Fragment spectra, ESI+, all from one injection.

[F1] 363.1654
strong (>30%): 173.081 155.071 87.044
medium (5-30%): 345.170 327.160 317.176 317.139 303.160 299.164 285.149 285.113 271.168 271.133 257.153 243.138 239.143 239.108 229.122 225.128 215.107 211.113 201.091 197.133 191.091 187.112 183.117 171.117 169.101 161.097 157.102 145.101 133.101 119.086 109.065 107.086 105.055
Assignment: C16H27O9+; most likely C16H26O9 as [M+H]+. No structure assigned. Likely class: Carboxylic acids and derivatives. (p = 0.95). RT 6.2 min.
Peaks:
87.044 C4H7O2+
105.055 C4H9O3+
107.086 C8H11+
109.065 C7H9O+
119.086 C9H11+
133.101 C10H13+
145.101 C11H13+
155.071 C8H11O3+
157.102 C12H13+
161.097 C11H13O+
169.101 C13H13+
171.117 C13H15+
173.081 C8H13O4+
183.117 C14H15+
187.112 C13H15O+
191.091 C8H15O5+
197.133 C15H17+
201.091 C13H13O2+
211.113 C15H15O+
215.107 C14H15O2+
229.122 C15H17O2+
Candidates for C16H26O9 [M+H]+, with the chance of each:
0.50 CC(O)CC(=O)OC(C)CC(=O)OC(C)CC(=O)OC(C)CC(=O)O
0.50 not listed

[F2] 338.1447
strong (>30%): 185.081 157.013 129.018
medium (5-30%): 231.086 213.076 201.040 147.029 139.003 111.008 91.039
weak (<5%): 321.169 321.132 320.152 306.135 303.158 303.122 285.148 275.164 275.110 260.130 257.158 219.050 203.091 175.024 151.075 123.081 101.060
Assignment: C13H24NO9+; most likely C13H20O9 as [M+NH4]+. No structure assigned. Likely class: Carboxylic acids and derivatives. (p = 0.99). RT 6.3 min.
Peaks:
91.039 C3H7O3+
111.008 C5H3O3+
129.018 C5H5O4+
147.029 C5H7O5+
151.075 C9H11O2+
157.013 C6H5O5+
185.081 C9H13O4+
203.091 C9H15O5+
213.076 C10H13O5+
231.086 C10H15O6+

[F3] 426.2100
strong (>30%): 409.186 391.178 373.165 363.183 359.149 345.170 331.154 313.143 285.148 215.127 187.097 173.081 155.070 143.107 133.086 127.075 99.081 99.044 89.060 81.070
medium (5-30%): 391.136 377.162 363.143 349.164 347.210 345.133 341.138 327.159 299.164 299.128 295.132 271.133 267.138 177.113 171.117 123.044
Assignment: The ion is C21H32NO8+. (p = 1.00). RT 6.2 min.
Peaks:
81.070 C6H9+
89.060 C4H9O2+
99.044 C5H7O2+
99.081 C6H11O+
123.044 C7H7O2+
127.075 C7H11O2+
133.086 C6H13O3+
143.107 C8H15O2+
155.070 C8H11O3+
171.117 C13H15+
173.081 C8H13O4+
177.113 C8H17O4+
187.097 C9H15O4+
215.127 C11H19O4+
267.138 C18H19O2+
285.148 C18H21O3+
299.128 C18H19O4+
299.164 C19H23O3+
313.143 C19H21O4+
327.159 C20H23O4+
331.154 C19H23O5+
341.138 C20H21O5+
345.133 C19H21O6+
345.170 C20H25O5+
347.210 C20H29NO4+•
349.164 C19H25O6+
359.149 C20H23O6+
363.143 C19H23O7+
373.165 C21H25O6+
409.186 C21H29O8+

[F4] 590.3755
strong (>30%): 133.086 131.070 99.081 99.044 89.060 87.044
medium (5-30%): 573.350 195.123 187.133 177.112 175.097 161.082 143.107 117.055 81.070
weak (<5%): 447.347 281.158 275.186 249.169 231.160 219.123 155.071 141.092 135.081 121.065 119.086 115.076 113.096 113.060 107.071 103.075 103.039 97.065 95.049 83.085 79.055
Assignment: C26H56NO13+; most likely C26H52O13 as [M+NH4]+. No structure assigned. (p = 0.99). RT 6.3 min.
Peaks:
81.070 C6H9+
87.044 C4H7O2+
89.060 C4H9O2+
99.044 C5H7O2+
99.081 C6H11O+
107.071 C4H11O3+
117.055 C5H9O3+
131.070 C6H11O3+
133.086 C6H13O3+
143.107 C8H15O2+
161.082 C7H13O4+
175.097 C8H15O4+
177.112 C8H17O4+
187.133 C10H19O3+
195.123 C8H19O5+
219.123 C10H19O5+
573.350 C26H53O13+

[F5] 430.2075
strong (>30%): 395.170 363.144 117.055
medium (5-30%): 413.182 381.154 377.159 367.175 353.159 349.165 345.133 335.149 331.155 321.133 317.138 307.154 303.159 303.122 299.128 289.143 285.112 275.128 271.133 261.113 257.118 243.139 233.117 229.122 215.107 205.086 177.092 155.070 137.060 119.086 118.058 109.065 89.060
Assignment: C20H32NO9+; most likely C20H28O9 as [M+NH4]+. No structure assigned. (p = 0.94). RT 6.4 min.
Peaks:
89.060 C4H9O2+
109.065 C7H9O+
117.055 C5H9O3+
119.086 C9H11+
137.060 C8H9O2+
155.070 C8H11O3+
177.092 C11H13O2+
205.086 C12H13O3+
215.107 C14H15O2+
229.122 C15H17O2+
233.117 C14H17O3+
271.133 C17H19O3+
285.112 C17H17O4+
289.143 C17H21O4+
299.128 C18H19O4+
303.122 C17H19O5+
303.159 C18H23O4+
307.154 C17H23O5+
317.138 C18H21O5+
321.133 C17H21O6+
331.155 C19H23O5+
335.149 C18H23O6+
345.133 C19H21O6+
349.165 C19H25O6+
353.159 C18H25O7+
363.144 C19H23O7+
367.175 C19H27O7+
377.159 C20H25O7+
381.154 C19H25O8+
395.170 C20H27O8+
413.182 C20H29O9+

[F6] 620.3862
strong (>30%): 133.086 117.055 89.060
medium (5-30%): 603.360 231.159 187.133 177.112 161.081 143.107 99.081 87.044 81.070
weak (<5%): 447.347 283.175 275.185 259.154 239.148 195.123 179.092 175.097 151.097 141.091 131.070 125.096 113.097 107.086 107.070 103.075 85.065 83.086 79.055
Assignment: C27H58NO14+; most likely C27H54O14 as [M+NH4]+. No structure assigned. (p = 0.99). RT 6.2 min.
Peaks:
81.070 C6H9+
87.044 C4H7O2+
89.060 C4H9O2+
99.081 C6H11O+
117.055 C5H9O3+
131.070 C6H11O3+
133.086 C6H13O3+
143.107 C8H15O2+
161.081 C7H13O4+
177.112 C8H17O4+
187.133 C10H19O3+
231.159 C12H23O4+
603.360 C27H55O14+

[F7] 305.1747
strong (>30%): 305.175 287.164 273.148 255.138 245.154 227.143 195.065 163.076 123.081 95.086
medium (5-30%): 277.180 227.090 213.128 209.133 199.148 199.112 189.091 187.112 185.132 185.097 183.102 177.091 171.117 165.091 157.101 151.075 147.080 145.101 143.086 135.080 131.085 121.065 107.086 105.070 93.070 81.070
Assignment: The ion is C18H25O4+. (p = 0.99). RT 6.3 min.
Peaks:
81.070 C6H9+
93.070 C7H9+
95.086 C7H11+
105.070 C8H9+
107.086 C8H11+
121.065 C8H9O+
123.081 C8H11O+
131.085 C10H11+
135.080 C9H11O+
143.086 C11H11+
145.101 C11H13+
147.080 C10H11O+
151.075 C9H11O2+
157.101 C12H13+
163.076 C10H11O2+
165.091 C10H13O2+
171.117 C13H15+
177.091 C11H13O2+
183.102 C10H15O3+
185.097 C13H13O+
185.132 C14H17+
187.112 C13H15O+
189.091 C12H13O2+
195.065 C10H11O4+
199.112 C14H15O+
199.148 C15H19+
209.133 C16H17+
213.128 C15H17O+
227.143 C16H19O+
245.154 C16H21O2+
255.138 C17H19O2+
273.148 C17H21O3+
277.180 C17H25O3+
287.164 C18H23O3+
305.175 C18H25O4+ (precursor)

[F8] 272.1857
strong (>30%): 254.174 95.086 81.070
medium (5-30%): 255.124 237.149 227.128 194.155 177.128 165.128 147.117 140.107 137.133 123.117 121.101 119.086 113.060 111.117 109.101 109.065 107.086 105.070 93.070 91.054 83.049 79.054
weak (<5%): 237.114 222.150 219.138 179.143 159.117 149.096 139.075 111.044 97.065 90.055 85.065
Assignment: The ion is C14H26NO4+. (p = 0.99). RT 6.1 min.
Peaks:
79.054 C6H7+
81.070 C6H9+
83.049 C5H7O+
90.055 C3H8NO2+
91.054 C7H7+
93.070 C7H9+
95.086 C7H11+
105.070 C8H9+
107.086 C8H11+
109.065 C7H9O+
109.101 C8H13+
111.117 C8H15+
113.060 C6H9O2+
119.086 C9H11+
121.101 C9H13+
123.117 C9H15+
137.133 C10H17+
140.107 C8H14NO+
147.117 C11H15+
165.128 C11H17O+
177.128 C12H17O+
194.155 C12H20NO+
219.138 C14H19O2+
222.150 C13H20NO2+
227.128 C12H19O4+
237.149 C14H21O3+
254.174 C14H24NO3+

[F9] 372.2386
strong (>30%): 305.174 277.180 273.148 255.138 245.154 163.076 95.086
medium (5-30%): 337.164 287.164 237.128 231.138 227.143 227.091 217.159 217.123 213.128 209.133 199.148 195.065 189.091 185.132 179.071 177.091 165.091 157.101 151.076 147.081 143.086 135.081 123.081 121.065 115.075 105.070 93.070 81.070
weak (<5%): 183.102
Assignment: C19H34NO6+; most likely C19H30O6 as [M+NH4]+. No structure assigned. (p = 0.97). RT 6.3 min.
Peaks:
81.070 C6H9+
93.070 C7H9+
95.086 C7H11+
105.070 C8H9+
115.075 C6H11O2+
121.065 C8H9O+
123.081 C8H11O+
135.081 C9H11O+
143.086 C11H11+
147.081 C10H11O+
151.076 C9H11O2+
157.101 C12H13+
163.076 C10H11O2+
165.091 C10H13O2+
177.091 C11H13O2+
179.071 C10H11O3+
183.102 C10H15O3+
185.132 C14H17+
189.091 C12H13O2+
195.065 C10H11O4+
199.148 C15H19+
209.133 C16H17+
227.091 C11H15O5+
227.143 C16H19O+
245.154 C16H21O2+
255.138 C17H19O2+
273.148 C17H21O3+
277.180 C17H25O3+
287.164 C18H23O3+
305.174 C18H25O4+

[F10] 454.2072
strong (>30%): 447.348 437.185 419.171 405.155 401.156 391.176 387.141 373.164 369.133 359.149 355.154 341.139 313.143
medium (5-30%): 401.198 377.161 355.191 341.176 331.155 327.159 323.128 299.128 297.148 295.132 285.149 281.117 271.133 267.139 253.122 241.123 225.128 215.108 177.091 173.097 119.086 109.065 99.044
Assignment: C22H32NO9+; most likely C22H28O9 as [M+NH4]+. No structure assigned. (p = 0.95). RT 6.1 min.
Peaks:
99.044 C5H7O2+
109.065 C7H9O+
119.086 C9H11+
173.097 C12H13O+
177.091 C11H13O2+
225.128 C16H17O+
241.123 C16H17O2+
271.133 C17H19O3+
285.149 C18H21O3+
295.132 C19H19O3+
297.148 C19H21O3+
313.143 C19H21O4+
323.128 C20H19O4+
327.159 C20H23O4+
331.155 C19H23O5+
341.139 C20H21O5+
341.176 C21H25O4+
355.154 C21H23O5+
359.149 C20H23O6+
369.133 C21H21O6+
373.164 C21H25O6+
377.161 C20H25O7+
391.176 C21H27O7+
405.155 C21H25O8+
419.171 C22H27O8+

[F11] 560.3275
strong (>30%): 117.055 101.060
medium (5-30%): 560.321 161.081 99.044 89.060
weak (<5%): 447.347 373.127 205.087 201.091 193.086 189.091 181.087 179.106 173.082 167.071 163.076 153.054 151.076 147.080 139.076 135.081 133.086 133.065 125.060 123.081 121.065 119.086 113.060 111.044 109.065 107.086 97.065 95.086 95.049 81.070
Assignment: C24H50NO13+; most likely C24H46O13 as [M+NH4]+. No structure assigned. Likely class: Carboxylic acids and derivatives. (p = 0.97). RT 6.4 min.
Peaks:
89.060 C4H9O2+
99.044 C5H7O2+
101.060 C5H9O2+
117.055 C5H9O3+
161.081 C7H13O4+
Candidates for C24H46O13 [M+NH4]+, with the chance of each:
0.10 CCOC(=O)CCOCCOCCOCCOCCOCCOCCOCCOCCOCC(=O)OC
0.04 COC(=O)CCCOCCOCCOCCOCCOCCOCCOCCOCCOCC(=O)OC (in silico)
0.03 COC(=O)COCCOCCOCCOCCOCCOCCOCCOCCOCCOCC(C)=O (in silico)
0.83 not listed

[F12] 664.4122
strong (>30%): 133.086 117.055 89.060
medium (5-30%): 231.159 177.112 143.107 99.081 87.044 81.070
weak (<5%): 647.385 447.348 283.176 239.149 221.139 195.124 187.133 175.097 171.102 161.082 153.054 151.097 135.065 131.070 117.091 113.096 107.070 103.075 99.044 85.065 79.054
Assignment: C29H62NO15+; most likely C29H58O15 as [M+NH4]+. No structure assigned. (p = 0.91). RT 6.4 min.
Peaks:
81.070 C6H9+
87.044 C4H7O2+
89.060 C4H9O2+
99.081 C6H11O+
117.055 C5H9O3+
131.070 C6H11O3+
133.086 C6H13O3+
143.107 C8H15O2+
171.102 C9H15O3+
177.112 C8H17O4+
187.133 C10H19O3+
231.159 C12H23O4+

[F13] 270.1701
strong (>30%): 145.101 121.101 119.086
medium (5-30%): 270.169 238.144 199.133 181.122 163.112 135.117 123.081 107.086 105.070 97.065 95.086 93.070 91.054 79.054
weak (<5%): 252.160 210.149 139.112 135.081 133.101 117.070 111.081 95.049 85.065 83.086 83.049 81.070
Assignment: The ion is C14H24NO4+. (p = 1.00). RT 6.3 min.
Peaks:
79.054 C6H7+
91.054 C7H7+
93.070 C7H9+
95.086 C7H11+
97.065 C6H9O+
105.070 C8H9+
107.086 C8H11+
119.086 C9H11+
121.101 C9H13+
123.081 C8H11O+
135.117 C10H15+
145.101 C11H13+
163.112 C11H15O+
181.122 C11H17O2+
199.133 C11H19O3+
210.149 C12H20NO2+
238.144 C13H20NO3+
270.169 C14H24NO4+ (precursor)

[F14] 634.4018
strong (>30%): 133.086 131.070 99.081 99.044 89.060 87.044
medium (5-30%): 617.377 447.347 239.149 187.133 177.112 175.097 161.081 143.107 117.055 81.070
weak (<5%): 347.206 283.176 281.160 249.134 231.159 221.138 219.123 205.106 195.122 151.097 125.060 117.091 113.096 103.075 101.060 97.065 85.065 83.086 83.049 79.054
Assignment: C28H60NO14+; most likely C28H56O14 as [M+NH4]+. No structure assigned. (p = 0.99). RT 6.4 min.
Peaks:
81.070 C6H9+
87.044 C4H7O2+
89.060 C4H9O2+
99.044 C5H7O2+
99.081 C6H11O+
103.075 C5H11O2+
117.055 C5H9O3+
131.070 C6H11O3+
133.086 C6H13O3+
143.107 C8H15O2+
161.081 C7H13O4+
175.097 C8H15O4+
177.112 C8H17O4+
187.133 C10H19O3+
221.138 C10H21O5+
239.149 C10H23O6+
281.160 C12H25O7+
617.377 C28H57O14+

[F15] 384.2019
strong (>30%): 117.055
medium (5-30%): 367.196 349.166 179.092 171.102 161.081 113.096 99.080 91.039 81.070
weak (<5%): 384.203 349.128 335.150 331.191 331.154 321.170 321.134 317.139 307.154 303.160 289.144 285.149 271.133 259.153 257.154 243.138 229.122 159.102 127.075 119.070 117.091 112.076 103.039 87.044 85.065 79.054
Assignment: C19H30NO7+; most likely C19H26O7 as [M+NH4]+. No structure assigned. (p = 0.97). RT 6.4 min.
Peaks:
81.070 C6H9+
91.039 C3H7O3+
99.080 C6H11O+
113.096 C7H13O+
117.055 C5H9O3+
161.081 C7H13O4+
171.102 C9H15O3+
179.092 C7H15O5+
349.166 C19H25O6+
384.203 C19H30NO7+ (precursor)

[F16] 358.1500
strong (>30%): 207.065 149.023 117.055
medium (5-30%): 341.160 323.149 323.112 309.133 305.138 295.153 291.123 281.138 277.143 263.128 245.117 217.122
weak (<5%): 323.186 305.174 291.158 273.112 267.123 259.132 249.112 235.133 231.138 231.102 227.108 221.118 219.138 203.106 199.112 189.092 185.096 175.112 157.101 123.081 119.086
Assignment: C16H24NO8+; most likely C16H20O8 as [M+NH4]+. No structure assigned. Likely class: Benzene and substituted derivatives. (p = 0.96). RT 6.4 min.
Peaks:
117.055 C5H9O3+
149.023 C8H5O3+
203.106 C13H15O2+
207.065 C11H11O4+
217.122 C14H17O2+
245.117 C15H17O3+
263.128 C15H19O4+
281.138 C15H21O5+
323.112 C16H19O7+

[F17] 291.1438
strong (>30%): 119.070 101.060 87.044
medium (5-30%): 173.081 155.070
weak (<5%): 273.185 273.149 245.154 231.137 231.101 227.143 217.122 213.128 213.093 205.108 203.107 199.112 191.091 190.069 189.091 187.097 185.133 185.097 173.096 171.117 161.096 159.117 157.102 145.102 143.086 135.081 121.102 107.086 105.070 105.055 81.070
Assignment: C13H23O7+; most likely C13H22O7 as [M+H]+. No structure assigned. (p = 0.98). RT 6.2 min.
Peaks:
87.044 C4H7O2+
101.060 C5H9O2+
105.055 C4H9O3+
119.070 C5H11O3+
155.070 C8H11O3+
173.081 C8H13O4+

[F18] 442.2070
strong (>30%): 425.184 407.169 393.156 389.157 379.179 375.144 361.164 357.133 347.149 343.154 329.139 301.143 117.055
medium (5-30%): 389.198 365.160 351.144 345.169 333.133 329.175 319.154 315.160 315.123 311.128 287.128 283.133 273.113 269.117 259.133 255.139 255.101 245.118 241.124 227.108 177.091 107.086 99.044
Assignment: C21H32NO9+; most likely C21H28O9 as [M+NH4]+. No structure assigned. (p = 0.95). RT 6.2 min.
Peaks:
99.044 C5H7O2+
107.086 C8H11+
117.055 C5H9O3+
177.091 C11H13O2+
227.108 C15H15O2+
245.118 C15H17O3+
259.133 C16H19O3+
283.133 C18H19O3+
301.143 C18H21O4+
311.128 C19H19O4+
315.123 C18H19O5+
315.160 C19H23O4+
319.154 C18H23O5+
329.139 C19H21O5+
329.175 C20H25O4+
333.133 C18H21O6+
343.154 C20H23O5+
345.169 C20H25O5+
347.149 C19H23O6+
351.144 C18H23O7+
357.133 C20H21O6+
361.164 C20H25O6+
365.160 C19H25O7+
375.144 C20H23O7+
393.156 C20H25O8+
407.169 C21H27O8+

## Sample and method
Source given for the study: environmental samples
Instrument: Q Exactive
Setting: coral reef, Moorea
Material: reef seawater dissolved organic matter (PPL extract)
Extract: solid-phase extraction (PPL)
Data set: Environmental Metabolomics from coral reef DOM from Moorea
